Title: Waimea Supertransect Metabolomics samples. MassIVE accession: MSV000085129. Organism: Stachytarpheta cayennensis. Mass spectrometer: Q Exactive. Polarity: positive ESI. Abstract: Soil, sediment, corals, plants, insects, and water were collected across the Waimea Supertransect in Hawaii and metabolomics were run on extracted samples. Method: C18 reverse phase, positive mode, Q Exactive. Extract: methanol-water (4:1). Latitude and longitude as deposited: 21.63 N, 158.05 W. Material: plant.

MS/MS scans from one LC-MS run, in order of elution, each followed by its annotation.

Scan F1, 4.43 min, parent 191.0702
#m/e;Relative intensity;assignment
91.0547;6;C7H7+
95.0496;5;C6H7O+ loss of C5H4O2
103.0546;24;C8H7+ loss of C3H4O3
119.0857;6;C9H11+ loss of C2O3
123.0806;6;
131.0492;82;C9H7O+ loss of C2H4O2
159.0440;100;C10H7O2+ loss of CH4O
177.0546;24;C10H9O3+ loss of CH2
191.0702;68;C11H11O3+ (precursor)
-> The ion is C11H11O3+. Estimated probability 1.00.

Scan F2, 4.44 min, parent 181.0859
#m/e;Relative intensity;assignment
81.0705;8;C6H9+
91.0547;6;C7H7+ loss of C3H6O3
93.0704;11;C7H9+ loss of C3H4O3
116.9722;5;
121.0650;98;C8H9O+ loss of C2H4O2
149.0597;100;C9H9O2+ loss of CH4O
167.0703;16;C9H11O3+ loss of CH2
-> The ion is C10H13O3+. Estimated probability 1.00.

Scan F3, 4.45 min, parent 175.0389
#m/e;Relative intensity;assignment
91.0548;47;C7H7+ loss of C3O3
119.0494;50;C8H7O+ loss of C2O2
147.0441;100;C9H7O2+ loss of CO
165.0547;31;
175.0390;6;C10H7O3+ (precursor)
-> The ion is C10H7O3+. Estimated probability 1.00.

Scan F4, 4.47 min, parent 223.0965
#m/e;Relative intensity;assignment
91.0547;4;C7H7+
103.0546;13;C8H7+
123.0806;7;C8H11O+
131.0492;74;C9H7O+ loss of C3H8O3
159.0440;46;C10H7O2+ loss of C2H8O2
163.0753;6;C10H11O2+ loss of C2H4O2
173.0234;6;
177.0546;100;C10H9O3+ loss of C2H6O
191.0702;64;C11H11O3+ loss of CH4O
223.0963;21;C12H15O4+ (precursor)
-> The ion is C12H15O4+. Estimated probability 1.00.

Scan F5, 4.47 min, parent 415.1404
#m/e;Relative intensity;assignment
131.0492;4;C9H7O+
147.0441;6;C9H7O2+
159.0441;36;C10H7O2+
175.0392;14;C10H7O3+
189.0547;21;C11H9O3+
190.0626;7;
191.0703;100;C11H11O3+
193.0496;14;C10H9O4+
207.0652;25;C11H11O4+
277.0856;5;C18H13O3+
305.0807;5;C19H13O4+
365.1023;16;C21H17O6+ loss of CH6O2
397.1281;20;C22H21O7+ loss of H2O
415.1389;6;C22H23O8+ (precursor)
-> The ion is C22H23O8+. Estimated probability 1.00.

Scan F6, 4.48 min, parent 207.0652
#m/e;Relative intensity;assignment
91.0547;11;C7H7+
119.0494;14;C8H7O+ loss of C3H4O3
147.0440;100;C9H7O2+ loss of C2H4O2
165.0546;23;C9H9O3+ loss of C2H2O
175.0389;66;C10H7O3+ loss of CH4O
193.0495;54;C10H9O4+ loss of CH2
207.0651;20;C11H11O4+ (precursor)
-> The ion is C11H11O4+. Estimated probability 1.00.

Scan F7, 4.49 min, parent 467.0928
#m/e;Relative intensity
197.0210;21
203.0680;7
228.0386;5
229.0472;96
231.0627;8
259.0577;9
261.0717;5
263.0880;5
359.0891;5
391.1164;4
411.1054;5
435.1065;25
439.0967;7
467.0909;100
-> Not annotated.

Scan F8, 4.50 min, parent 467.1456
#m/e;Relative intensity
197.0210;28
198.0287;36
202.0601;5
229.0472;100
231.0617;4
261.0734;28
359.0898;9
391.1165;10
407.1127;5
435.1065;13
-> No annotation.

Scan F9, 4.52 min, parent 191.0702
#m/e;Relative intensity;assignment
95.0497;4;C6H7O+ loss of C5H4O2
103.0547;6;C8H7+ loss of C3H4O3
119.0858;7;C9H11+ loss of C2O3
131.0493;22;C9H7O+ loss of C2H4O2
159.0441;100;C10H7O2+ loss of CH4O
191.0703;72;C11H11O3+ (precursor)
-> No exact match. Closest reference: Sinapyl alcohol, COc1cc(C=CCO)cc(OC)c1O ([M+H-H2O]+ 193.0859), shifted by -2.0157 (-H2). 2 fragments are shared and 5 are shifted. That gives C11H11O3+. Treat the relationship as a lead only. May be an in-source fragment of F4.

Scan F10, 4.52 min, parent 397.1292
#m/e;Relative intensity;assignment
147.0442;9;C9H7O2+
159.0442;43;C10H7O2+
175.0391;25;C10H7O3+
189.0547;28;C11H9O3+
190.0623;13;C11H10O3+•
191.0704;100;C11H11O3+
193.0497;16;C10H9O4+
207.0653;43;C11H11O4+
291.1008;6;
305.0800;6;
319.0963;14;C20H15O4+ loss of C2H6O3
337.1065;6;
365.1014;21;
397.1300;7;C22H21O7+ (precursor)
-> The ion is C22H21O7+. Estimated probability 0.97.
Possible structures for C22H20O7 [M+H]+ (probability): Preussomerin YT2, COC1CCC23Oc4cccc5c4C(Oc4ccc(O)c1c42)(O3)C(OC)CC5=O (0.13); COC(=O)C1=COC2OC3C(=Cc4ccc(C)c(OC)c4)C(=O)OC34C=CC1C24 (0.03); other (0.84)

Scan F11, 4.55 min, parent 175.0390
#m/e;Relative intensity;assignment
91.0547;49;C7H7+ loss of C3O3
119.0494;49;C8H7O+ loss of C2O2
147.0441;100;C9H7O2+ loss of CO
165.0547;26;
175.0389;8;C10H7O3+ (precursor)
-> The ion is C10H7O3+. Estimated probability 1.00. Co-elutes with F10, which gives this ion as a fragment: possibly formed in the source.

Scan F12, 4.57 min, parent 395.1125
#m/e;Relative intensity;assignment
189.0547;54;C11H9O3+
190.0624;11;C11H10O3+•
203.0700;12;C12H11O3+
208.0688;14;
219.0802;25;C16H11O+
247.0750;33;C17H11O2+
275.0701;100;C18H11O3+
279.1010;13;
293.0806;14;C18H13O4+
303.0650;72;C19H11O4+ loss of C3H8O3
307.0960;61;
331.0597;36;
335.0914;94;C20H15O5+ loss of C2H4O2
363.0863;60;C21H15O6+ loss of CH4O
-> The ion is C22H19O7+. Estimated probability 0.94.

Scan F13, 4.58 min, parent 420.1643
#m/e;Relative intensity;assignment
147.0447;20;C9H7O2+
163.0388;25;C9H7O3+
175.0387;33;C10H7O3+
193.0498;31;C10H9O4+
207.0652;100;C11H11O4+
249.0907;22;
293.0810;27;C18H13O4+
307.0963;42;C19H15O4+
321.0754;22;
323.1293;17;C20H19O4+ loss of CH7NO4
325.1078;21;C19H17O5+ loss of C2H9NO3
335.0933;17;C20H15O5+ loss of CH11NO3
353.1020;67;C20H17O6+ loss of CH9NO2
385.1287;38;C21H21O7+ loss of H2O + NH3
-> Likely formula C21H22O8 ([M+NH4]+, ion C21H26NO8+). Estimated probability 0.99.

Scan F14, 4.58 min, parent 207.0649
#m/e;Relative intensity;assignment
91.0547;11;C7H7+
119.0494;13;C8H7O+ loss of C3H4O3
147.0440;100;C9H7O2+ loss of C2H4O2
165.0546;17;C9H9O3+ loss of C2H2O
175.0390;74;C10H7O3+ loss of CH4O
193.0496;46;C10H9O4+ loss of CH2
207.0652;32;C11H11O4+ (precursor)
-> The ion is C11H11O4+. Estimated probability 1.00.

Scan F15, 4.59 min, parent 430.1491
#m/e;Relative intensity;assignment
147.0439;15;C9H7O2+
165.0550;6;C9H9O3+
175.0390;36;C10H7O3+
191.0699;6;C11H11O3+
193.0495;42;C10H9O4+
205.0496;5;C11H9O4+
207.0652;100;C11H11O4+
275.0714;11;
303.0651;13;C19H11O4+
307.0966;5;C19H15O4+
331.0594;17;
335.0914;21;C20H15O5+ loss of C2H9NO3
363.0870;36;C21H15O6+ loss of CH9NO2
381.0998;9;
-> The ion is C22H24NO8+. Estimated probability 0.95.

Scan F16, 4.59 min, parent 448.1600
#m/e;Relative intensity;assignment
147.0440;12;C9H7O2+
175.0390;32;C10H7O3+
193.0496;25;C10H9O4+
207.0652;100;C11H11O4+
-> Tentative composition C22H26NO9+. Estimated probability 0.73.

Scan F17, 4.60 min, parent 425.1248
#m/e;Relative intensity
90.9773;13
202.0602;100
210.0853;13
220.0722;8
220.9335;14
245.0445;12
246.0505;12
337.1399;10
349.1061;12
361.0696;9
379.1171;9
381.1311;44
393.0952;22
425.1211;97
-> No annotation.

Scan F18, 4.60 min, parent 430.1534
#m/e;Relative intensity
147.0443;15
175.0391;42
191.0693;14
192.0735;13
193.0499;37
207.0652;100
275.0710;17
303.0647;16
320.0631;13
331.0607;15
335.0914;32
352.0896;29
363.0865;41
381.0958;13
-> No annotation.

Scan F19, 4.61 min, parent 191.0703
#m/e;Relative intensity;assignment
95.0497;4;C6H7O+ loss of C5H4O2
103.0547;6;C8H7+ loss of C3H4O3
119.0858;7;C9H11+ loss of C2O3
131.0493;23;C9H7O+ loss of C2H4O2
159.0441;100;C10H7O2+ loss of CH4O
191.0703;71;C11H11O3+ (precursor)
-> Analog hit: Sinapyl alcohol | COc1cc(C=CCO)cc(OC)c1O | [M+H-H2O]+ | delta -2.0157 | -H2. 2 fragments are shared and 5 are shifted. That gives C11H11O3+. Treat the relationship as a lead only.

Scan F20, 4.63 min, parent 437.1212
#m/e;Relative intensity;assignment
189.0546;100;C11H9O3+
198.0290;13;C10H7NaO3+•
199.0365;25;C10H8NaO3+
202.0607;4;
229.0472;13;C11H10NaO4+
230.0554;13;C11H11NaO4+•
231.0630;27;C11H12NaO4+
387.0830;16;
391.1145;6;
393.1336;6;
405.0980;14;
409.1259;9;C21H22NaO7+ loss of CO
419.1101;18;C22H20NaO7+ loss of H2O
437.1225;31;C22H22NaO8+ (precursor)
-> Likely formula C22H22O8 ([M+Na]+, ion C22H22NaO8+). Estimated probability 0.93.

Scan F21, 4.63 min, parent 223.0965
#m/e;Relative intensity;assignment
91.0546;4;C7H7+
103.0547;12;C8H7+
123.0806;5;C8H11O+
131.0493;63;C9H7O+ loss of C3H8O3
159.0441;68;C10H7O2+ loss of C2H8O2
163.0755;6;C10H11O2+ loss of C2H4O2
177.0546;80;C10H9O3+ loss of C2H6O
191.0347;6;
191.0703;100;C11H11O3+ loss of CH4O
193.0860;4;C11H13O3+ loss of CH2O
223.0962;24;C12H15O4+ (precursor)
-> Likely formula C12H14O4 ([M+H]+, ion C12H15O4+). Estimated probability 0.90.
Possible structures for C12H14O4 [M+H]+ (probability): dimethyl 2-benzylpropanedioate, COC(=O)C(Cc1ccccc1)C(=O)OC (0.06); dimethyl 3,3a,6,6a-tetrahydropentalene-1,4-dicarboxylate, COC(=O)C1=CCC2C(C(=O)OC)=CCC12 (0.04); other (0.90)

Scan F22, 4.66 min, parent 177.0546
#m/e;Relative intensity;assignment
91.0548;19;C7H7+ loss of C3H2O3
93.0704;47;C7H9+ loss of C3O3
95.0497;8;C6H7O+ loss of C4H2O2
105.0703;6;C8H9+ loss of C2O3
121.0650;27;C8H9O+ loss of C2O2
149.0598;100;C9H9O2+ loss of CO
177.0547;37;C10H9O3+ (precursor)
-> The ion is C10H9O3+. Likely class: Benzofurans. Estimated probability 1.00.

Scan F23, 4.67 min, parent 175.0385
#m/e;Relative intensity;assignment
91.0548;47;C7H7+ loss of C3O3
119.0494;49;C8H7O+ loss of C2O2
147.0441;100;C9H7O2+ loss of CO
165.0547;30;
175.0390;5;C10H7O3+ (precursor)
-> The ion is C10H7O3+. Estimated probability 1.00.

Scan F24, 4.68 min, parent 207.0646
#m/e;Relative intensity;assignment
91.0547;11;C7H7+
119.0494;13;C8H7O+ loss of C3H4O3
147.0441;100;C9H7O2+ loss of C2H4O2
165.0547;16;C9H9O3+ loss of C2H2O
175.0390;69;C10H7O3+ loss of CH4O
193.0496;50;C10H9O4+ loss of CH2
207.0652;22;C11H11O4+ (precursor)
-> The ion is C11H11O4+. Estimated probability 1.00.

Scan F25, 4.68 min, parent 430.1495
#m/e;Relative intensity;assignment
147.0441;16;C9H7O2+
175.0390;41;C10H7O3+
193.0496;31;C10H9O4+
207.0652;100;C11H11O4+
-> The ion is C22H24NO8+. Estimated probability 0.98.

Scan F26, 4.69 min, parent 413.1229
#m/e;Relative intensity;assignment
119.0493;4;C8H7O+
147.0441;35;C9H7O2+
165.0547;9;C9H9O3+
175.0390;62;C10H7O3+
189.0546;6;C11H9O3+
191.0702;6;C11H11O3+
193.0497;56;C10H9O4+
207.0652;100;C11H11O4+
275.0706;6;C18H11O3+
303.0652;8;C19H11O4+
307.0963;7;C19H15O4+
335.0913;15;C20H15O5+ loss of C2H6O3
363.0863;8;C21H15O6+ loss of CH6O2
-> Tentative composition C22H21O8+. Estimated probability 0.59.

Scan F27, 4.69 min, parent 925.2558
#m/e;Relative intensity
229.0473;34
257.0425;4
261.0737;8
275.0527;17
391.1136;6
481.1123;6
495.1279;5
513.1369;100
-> No confident match or formula.

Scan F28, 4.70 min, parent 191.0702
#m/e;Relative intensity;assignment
95.0496;4;C6H7O+ loss of C5H4O2
103.0546;7;C8H7+ loss of C3H4O3
119.0858;7;C9H11+ loss of C2O3
131.0493;22;C9H7O+ loss of C2H4O2
159.0441;100;C10H7O2+ loss of CH4O
191.0703;70;C11H11O3+ (precursor)
-> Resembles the [M+H-H2O]+ spectrum of Sinapyl alcohol (COc1cc(C=CCO)cc(OC)c1O, m/z 193.0859); the precursor differs by -H2. 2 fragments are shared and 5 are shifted. That gives C11H11O3+. Treat the relationship as a lead only.

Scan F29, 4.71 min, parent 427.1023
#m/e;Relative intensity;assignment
131.0493;7;C9H7O+
133.0285;16;C8H5O2+
159.0441;47;C10H7O2+
161.0233;71;C9H5O3+
165.0547;10;C9H9O3+
175.0390;10;C10H7O3+
190.0625;9;
191.0703;100;C11H11O3+
193.0496;74;C10H9O4+
205.0495;15;C11H9O4+
207.0651;20;C11H11O4+
221.0443;7;C11H9O5+
367.0810;22;C20H15O7+ loss of C2H4O2
395.0748;10;
-> Tentative composition C22H19O9+. Estimated probability 0.85.

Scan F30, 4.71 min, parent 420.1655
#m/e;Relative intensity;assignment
133.0648;20;C9H9O+
135.0808;19;C9H11O+
161.0598;47;C10H9O2+
163.0752;38;C10H11O2+
193.0495;39;C10H9O4+
207.0653;30;C11H11O4+
209.0448;21;C10H9O5+
265.0860;28;
293.0809;26;C18H13O4+
297.1108;19;
311.0921;26;C18H15O5+
325.1076;47;C19H17O5+ loss of C2H9NO3
353.1019;100;C20H17O6+ loss of CH9NO2
385.1277;22;
-> Likely formula C21H22O8 ([M+NH4]+, ion C21H26NO8+). Estimated probability 0.99.

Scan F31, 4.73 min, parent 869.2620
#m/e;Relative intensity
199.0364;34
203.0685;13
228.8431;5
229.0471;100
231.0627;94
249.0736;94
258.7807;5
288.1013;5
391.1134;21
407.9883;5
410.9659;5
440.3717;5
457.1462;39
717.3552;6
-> Unassigned.

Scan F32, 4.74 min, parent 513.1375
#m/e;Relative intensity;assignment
161.0609;4;C10H9O2+
223.0898;3;
231.0274;5;C10H8NaO5+
231.0632;8;C11H12NaO4+
244.0345;9;C11H9NaO5+•
257.0434;8;C12H10NaO5+
261.0732;16;C12H14NaO5+
272.0655;6;C13H13NaO5+•
275.0524;42;C12H12NaO6+
437.1253;4;C24H21O8+ loss of H5NaO3
451.1383;3;C23H24NaO8+ loss of CH2O3
481.1147;11;
495.1239;11;
513.1371;100;C24H26NaO11+ (precursor)
-> The ion is C24H26NaO11+. Estimated probability 0.94.

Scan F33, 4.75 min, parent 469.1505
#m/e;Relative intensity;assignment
197.0209;27;
198.0287;14;
199.0366;12;
229.0471;100;C9H5N6O2+
231.0626;22;C9H7N6O2+
245.0783;7;C10H9N6O2+
373.0680;14;
377.0988;5;
391.1149;5;
405.0942;17;C17H11N9O4+•
419.1102;4;
437.1206;23;
451.1361;9;
-> The ion is best explained as C19H18FN10O4+.
